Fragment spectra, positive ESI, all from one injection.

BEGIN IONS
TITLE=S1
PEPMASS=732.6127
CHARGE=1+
184.0734 10
269.2298 1
287.2376 1
383.3125 1
387.3623 1 C27H47O+
409.3275 1
411.3476 5 C25H47O4+
433.3322 8 C27H45O4+
435.3470 10 C27H47O4+
437.3625 1 C27H49O4+
458.3377 1
459.3453 4 C29H47O4+
461.3633 4 C29H49O4+
465.3942 1
489.3968 1
547.3289 1
547.4802 1
561.4802 1
573.4844 5
575.5011 17 C37H67O4+
579.5258 1
599.5037 2 C39H67O4+
601.5188 18 C39H69O4+
627.5316 2 C41H71O4+
629.5399 1
697.5818 1
715.5958 3
732.6078 100 precursor
END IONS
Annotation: triacylglycerol; TG 42:4; C45H78O6; [M+NH4]+. Retention 8.8 min.

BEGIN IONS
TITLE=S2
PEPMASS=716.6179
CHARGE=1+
297.2584 3
315.2674 4 C22H35O+
325.2865 2
339.2890 25 C21H39O3+
343.2997 7 C24H39O+
365.3055 2
367.3208 17 C23H43O3+
369.3255 2
370.3421 4
371.3431 3
389.3064 14 C25H41O3+
415.3220 2
417.3367 16 C27H45O3+
575.5016 13 C37H67O4+
681.5818 65 C45H77O4+ (loss of H2O + NH3)
699.5900 81 C45H79O5+ (loss of NH3)
716.6177 100 precursor
END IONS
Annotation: [M+NH4]+ of DG 42:5, C45H78O5 (rule-based lipid annotation). Retention 8.4 min.

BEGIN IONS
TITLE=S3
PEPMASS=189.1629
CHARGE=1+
88.1115 14
91.0567 8
118.0774 3
119.0848 62 C9H11+ (loss of C5H10)
133.1012 21 C10H13+ (loss of C4H8)
133.1087 6
147.1211 3
189.1640 100 precursor
END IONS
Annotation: The ion is C14H21+. Retention 8.6 min.
Ranked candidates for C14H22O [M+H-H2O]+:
  5% C=CC=CC=CC=CC(O)CCCCC (in silico)
  95% none of these

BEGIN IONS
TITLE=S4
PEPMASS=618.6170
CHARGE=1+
250.2518 10 C17H32N+
252.2683 5 C17H34N+
264.2696 36 C18H34N+
268.2629 1
269.2250 1
270.2299 2
282.2781 4 C18H36NO+
340.3561 1
354.3760 1
588.6172 2
600.6098 12 C41H78NO+ (loss of H2O)
618.6171 100 precursor
END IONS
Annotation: The ion is C41H80NO2+. Likely class: Sphingolipids. Retention 8.7 min.

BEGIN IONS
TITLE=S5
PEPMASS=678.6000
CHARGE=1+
88.1116 3
291.2659 4
327.2750 4
327.3120 3
337.2721 9 C21H37O3+
339.2753 7
339.2990 4
341.2989 3
353.3049 4
355.3218 13 C22H43O3+
363.2902 7 C23H39O3+
365.3035 12 C23H41O3+
379.3179 3
381.3018 7 C23H41O4+
381.3424 12
391.3251 4
405.3033 9
407.3095 3
575.4985 12
575.5129 5
580.5470 7 C40H70NO+ (loss of C2H10O4)
618.1850 10
618.1955 4
643.5639 100 C42H75O4+ (loss of H2O + NH3)
660.6177 3
660.6449 9
661.5695 28
678.6085 48 precursor
END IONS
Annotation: C42H80NO5+; most likely C42H76O5 as [M+NH4]+. No structure assigned. Likely class: Glycerolipids. Retention 8.4 min.

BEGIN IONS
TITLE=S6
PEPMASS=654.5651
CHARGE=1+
239.2373 2
264.2699 2
265.2516 3 C18H33O+
282.2806 3 C18H36NO+
300.2899 2
339.2879 1
354.3781 1
355.2837 29 C21H39O4+
381.2997 68 C23H41O4+
383.3161 12 C23H43O4+
409.3337 9 C25H45O4+
549.4865 23 C35H65O4+
577.5175 26 C37H69O4+ (loss of C2H7NO2)
605.5432 2
618.6156 4
619.5652 2
636.6276 28
637.5459 2
654.5663 100 precursor
END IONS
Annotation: C39H76NO6+; most likely C39H72O6 as [M+NH4]+. No structure assigned. Likely class: Glycerolipids. Retention 8.4 min.

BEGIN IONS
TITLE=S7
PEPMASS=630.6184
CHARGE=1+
252.2684 6 C17H34N+
264.2686 58 C18H34N+
282.2795 11 C18H36NO+
600.6064 5 C41H78NO+ (loss of CH2O)
612.6082 18 C42H78NO+ (loss of H2O)
630.6168 100 precursor
END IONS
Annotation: The ion is C42H80NO2+. Likely class: Sphingolipids. Retention 8.4 min.

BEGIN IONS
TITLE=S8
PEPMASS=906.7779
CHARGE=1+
184.0709 1
277.2143 3
339.2920 1
351.2563 1
435.3487 1
491.3719 7 C30H51O5+
491.4121 1
493.3907 1
507.3999 1
575.4990 2
577.5178 27 C37H69O4+
589.4782 24
597.4851 2
603.5468 1
607.4904 2 C37H67O6+
615.4974 31
633.4995 1
729.5890 1
747.6118 17 C46H83O7+
771.6432 1
788.6738 1
819.6859 1
843.7458 1
853.7286 6 C55H97O6+ (loss of 2 H2O + NH3)
871.7374 38 C55H99O7+ (loss of H2O + NH3)
889.7336 6
903.8420 1
906.7729 100 precursor
END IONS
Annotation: Ion formula probably C55H104NO8+. Retention 8.8 min.

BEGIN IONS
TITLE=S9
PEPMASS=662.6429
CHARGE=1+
252.2659 3
262.2533 5 C18H32N+
264.2685 33 C18H34N+
278.2827 2
282.2787 5 C18H36NO+
614.6237 2
626.6235 9 C43H80NO+ (loss of 2 H2O)
644.6348 100 C43H82NO2+ (loss of H2O)
662.6414 33 precursor
END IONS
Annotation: Lipid: Cer 18:1;O2/25:1 (C43H83NO3, [M+H]+). Retention 8.7 min.

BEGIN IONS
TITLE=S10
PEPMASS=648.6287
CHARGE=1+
252.2687 15 C17H34N+
262.2534 2
264.2678 52 C18H34N+
282.2790 23 C18H36NO+
366.3727 2
600.6068 12 C41H78NO+ (loss of CH4O2)
612.6068 43 C42H78NO+ (loss of 2 H2O)
630.6160 100 C42H80NO2+ (loss of H2O)
648.6262 24 precursor
END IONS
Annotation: Fragments are those of a ceramide. Mass fits Cer 18:1;O2/24:1, C42H81NO3, as [M+H]+. Retention 8.5 min.

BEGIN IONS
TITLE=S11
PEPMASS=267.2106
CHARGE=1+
79.0564 8
81.0721 11
91.0562 10
93.0719 16
105.0714 13
107.0875 8
119.0862 18 C9H11+
121.1032 9
131.0858 15 C10H11+
133.1025 16
135.1172 10 C10H15+
141.0698 6 C11H9+
143.0862 11 C11H11+
145.1023 29 C11H13+
155.0854 7 C12H11+
157.1024 16 C12H13+
159.1171 9 C12H15+
169.1028 12
171.1176 8 C13H15+ (loss of C7H12)
173.1328 20 C13H17+ (loss of C7H10)
183.1189 9
185.1347 6
187.1503 20
197.1333 14 C15H17+ (loss of C5H10)
199.1473 6 C15H19+ (loss of C5H8)
211.1485 20 C16H19+ (loss of C4H8)
212.1580 6
267.2123 100 precursor
END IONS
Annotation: The ion is C20H27+. Retention 8.8 min.

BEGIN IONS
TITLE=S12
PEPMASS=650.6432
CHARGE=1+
266.2845 5 C18H36N+
284.2955 11 C18H38NO+
302.3046 3
614.6228 6 C42H80NO+ (loss of 2 H2O)
632.6336 100 C42H82NO2+ (loss of H2O)
650.6447 92 precursor
END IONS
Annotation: The ion is C42H84NO3+. Likely class: Sphingolipids. Retention 8.6 min.

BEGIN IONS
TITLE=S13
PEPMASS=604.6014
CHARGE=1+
250.2529 2
252.2690 8 C17H34N+
264.2688 64 C18H34N+
282.2802 12 C18H36NO+
340.3577 3
574.5901 4 C39H76NO+ (loss of CH2O)
586.5932 15 C40H76NO+ (loss of H2O)
604.6022 100 precursor
END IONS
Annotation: The ion is C40H78NO2+. Likely class: Sphingolipids. Retention 8.4 min.

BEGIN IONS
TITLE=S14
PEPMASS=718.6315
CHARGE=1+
184.0738 3
317.2899 3
339.2856 3
341.3052 13 C21H41O3+
343.2991 5 C24H39O+
363.2902 4 C23H39O3+
367.3253 7
391.3211 5 C25H43O3+
395.3508 6 C25H47O3+
397.3342 3
417.3372 11 C27H45O3+
419.3521 4 C27H47O3+
423.3835 2
577.5189 15 C37H69O4+
627.5287 2
683.5954 81 C45H79O4+ (loss of H2O + NH3)
701.6087 52 C45H81O5+ (loss of NH3)
718.6299 100 precursor
END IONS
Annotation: Ion formula probably C45H84NO5+. Retention 8.7 min.

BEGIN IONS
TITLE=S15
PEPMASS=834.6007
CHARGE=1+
184.0731 17 C5H15NO4P+
361.2739 2 C23H37O3+
474.3713 2 C26H53NO4P+
535.4090 1
561.4381 1
573.4811 1
575.4968 1
577.5110 1
651.5224 1
693.6235 3 C47H81O3+
697.5418 2
774.5936 1
799.6766 2
817.6856 2
834.6020 100 precursor
END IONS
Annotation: PC 40:6, C48H84NO8P, [M+H]+; phosphatidylcholine by its class-specific fragments. Retention 8.4 min.

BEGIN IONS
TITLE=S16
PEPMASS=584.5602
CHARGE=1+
239.2373 26 C16H31O+
247.2428 4 C18H31+
257.2466 3
265.2525 8 C18H33O+
267.2686 2
283.2651 11 C18H35O2+
311.2926 10
521.4913 2
549.4844 2
567.5350 100 C36H71O4+ (loss of NH3)
584.5588 23 precursor
END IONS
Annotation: C36H74NO4+; most likely C36H70O4 as [M+NH4]+. No structure assigned. Likely class: Fatty Acyls. Retention 8.7 min.

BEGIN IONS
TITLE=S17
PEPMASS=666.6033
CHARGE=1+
265.2529 3
293.2841 3
339.2883 56 C21H39O3+
341.3054 2
367.3194 61 C23H43O3+
631.5630 100 C41H75O4+ (loss of H2O + NH3)
649.5752 15 C41H77O5+ (loss of NH3)
666.6005 14 precursor
END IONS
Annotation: Level 3: DG 18:1_20:1 | C41H76O5 | [M+NH4]+. Chain lengths come from the fragments; sn-positions and double-bond positions are open. Retention 8.5 min.

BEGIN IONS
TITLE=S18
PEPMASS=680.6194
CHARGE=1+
337.2736 10 C21H37O3+
339.2906 10 C21H39O3+
353.3023 4
365.3035 2
367.3177 3
381.2997 6 C23H41O4+
381.3335 10
383.3536 13 C24H47O3+
407.3158 12
495.2718 4
551.3360 5
575.5048 3
577.5199 10 C37H69O4+
607.3900 7
645.5820 100 C42H77O4+ (loss of H2O + NH3)
662.6611 2
663.4537 29
663.5921 5 C42H79O5+ (loss of NH3)
END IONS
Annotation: C42H82NO5+; most likely C42H78O5 as [M+NH4]+. No structure assigned. Likely class: Glycerolipids. Retention 8.7 min.

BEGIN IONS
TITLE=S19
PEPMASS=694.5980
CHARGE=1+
59.0634 4
265.2530 3
395.3166 73 C24H43O4+
397.3324 19 C24H45O4+
421.3325 26 C26H45O4+
423.3484 11 C26H47O4+
575.5038 37 C37H67O4+
579.5347 14 C37H71O4+
603.5358 33 C39H71O4+ (loss of C3H9NO2)
659.5876 2
677.5767 4 C42H77O6+ (loss of NH3)
694.5985 100 precursor
END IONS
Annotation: C42H80NO6+; most likely C42H76O6 as [M+NH4]+. No structure assigned. Likely class: Glycerolipids. Retention 8.7 min.

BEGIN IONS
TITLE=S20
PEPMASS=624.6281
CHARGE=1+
266.2850 6 C18H36N+
284.2954 11 C18H38NO+
302.3065 3 C18H40NO2+
340.3581 9 C22H46NO+
588.6053 5 C40H78NO+ (loss of 2 H2O)
589.5549 4
606.6180 96 C40H80NO2+ (loss of H2O)
607.5699 2
624.6288 100 precursor
END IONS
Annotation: C40H81NO3, seen as [M+H]+: Cer 40:0;O2. Only the total of carbons and double bonds is known. (ceramide). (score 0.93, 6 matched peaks). Retention 8.6 min.

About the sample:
Study design: Mice fed a 5% ethanol diet for 10 days were injected with adenovirus expressing shRNA against Bmal1 or a control shRNA (Lacz) to test how Bmal1 knockdown affects liver metabolism. Liver tissue from each group was pooled. Pooled plasma, lipid standards and pooled experiment samples served as QC and standards.
Sample: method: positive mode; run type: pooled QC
Study: Metabolomics Workbench ST000674 - GNPS - Bmal1-ethanol based diet and liver injury
Repository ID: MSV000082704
